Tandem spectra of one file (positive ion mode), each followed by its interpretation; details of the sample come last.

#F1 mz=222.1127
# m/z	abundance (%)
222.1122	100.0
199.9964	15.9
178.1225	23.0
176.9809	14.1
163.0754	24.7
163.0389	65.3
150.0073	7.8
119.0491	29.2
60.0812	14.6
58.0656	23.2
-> Ion formula C12H16NO3+; adduct and structure open. RT 0.3 min.
Peaks:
  58.0656 = C3H8N+
  60.0812 = C3H10N+
  119.0491 = C8H7O+
  163.0389 = C9H7O3+ (loss of C3H9N)
  163.0754 = C10H11O2+ (loss of C2H5NO)
  178.1225 = C11H16NO+ (loss of CO2)
  222.1122 = C12H16NO3+ (precursor)

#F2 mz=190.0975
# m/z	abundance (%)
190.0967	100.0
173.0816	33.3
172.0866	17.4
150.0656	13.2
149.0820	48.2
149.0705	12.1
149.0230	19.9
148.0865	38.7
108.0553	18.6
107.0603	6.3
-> Ion formula C10H12N3O+; adduct and structure open. RT 8.7 min.
Peaks:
  107.0603 = C6H7N2+ (loss of C4H5NO)
  108.0553 = C5H6N3+ (loss of C5H6O)
  148.0865 = C8H10N3+ (loss of C2H2O)
  149.0705 = C8H9N2O+ (loss of C2H3N)
  150.0656 = C7H8N3O+ (loss of C3H4)
  172.0866 = C10H10N3+ (loss of H2O)
  190.0967 = C10H12N3O+ (precursor)

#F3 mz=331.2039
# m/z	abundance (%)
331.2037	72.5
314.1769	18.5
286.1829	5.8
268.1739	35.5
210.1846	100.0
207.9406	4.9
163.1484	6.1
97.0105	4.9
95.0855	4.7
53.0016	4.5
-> Ion formula C16H31N2O3S+; adduct and structure open. Likely class: Carboxylic acids and derivatives. RT 4.8 min.
Peaks:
  53.0016 = C3HO+
  95.0855 = C7H11+
  97.0105 = C5H5S+
  163.1484 = C12H19+
  210.1846 = C13H24NO+
  268.1739 = C15H26NOS+ (loss of CH5NO2)
  286.1829 = C15H28NO2S+ (loss of CH3NO)
  314.1769 = C16H28NO3S+ (loss of NH3)
  331.2037 = C16H31N2O3S+ (precursor)

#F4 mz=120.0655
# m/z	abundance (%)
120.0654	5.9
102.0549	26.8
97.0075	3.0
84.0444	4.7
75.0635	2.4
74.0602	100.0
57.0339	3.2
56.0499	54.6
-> Ion C4H10NO3+, likely [M+H]+ of C4H9NO3; structure open. Likely class: Carboxylic acids and derivatives. RT 0.3 min.
Possible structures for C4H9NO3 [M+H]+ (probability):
  threonine, CC(O)C(N)C(=O)O, p=0.16
  other, p=0.84
Peaks:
  56.0499 = C3H6N+ (loss of CH2O2 + H2O)
  74.0602 = C3H8NO+ (loss of CH2O2)
  84.0444 = C4H6NO+ (loss of 2 H2O)
  102.0549 = C4H8NO2+ (loss of H2O)
  120.0654 = C4H10NO3+ (precursor)

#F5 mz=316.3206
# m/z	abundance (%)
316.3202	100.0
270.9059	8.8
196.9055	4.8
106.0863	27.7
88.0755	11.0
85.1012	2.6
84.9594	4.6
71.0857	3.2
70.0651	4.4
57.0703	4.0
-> Ion formula C19H42NO2+; adduct and structure open. RT 6.4 min.
Peaks:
  57.0703 = C4H9+
  71.0857 = C5H11+
  85.1012 = C6H13+
  316.3202 = C19H42NO2+ (precursor)

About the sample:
Source given for the study: food fermentation metagenome
Mass spectrometer: Q Exactive
Preparation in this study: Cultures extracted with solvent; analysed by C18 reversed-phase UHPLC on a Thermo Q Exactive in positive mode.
Method: C18 RP-UHPLC positive, Q Exactive
Title: cheese cultures - Jan 2018
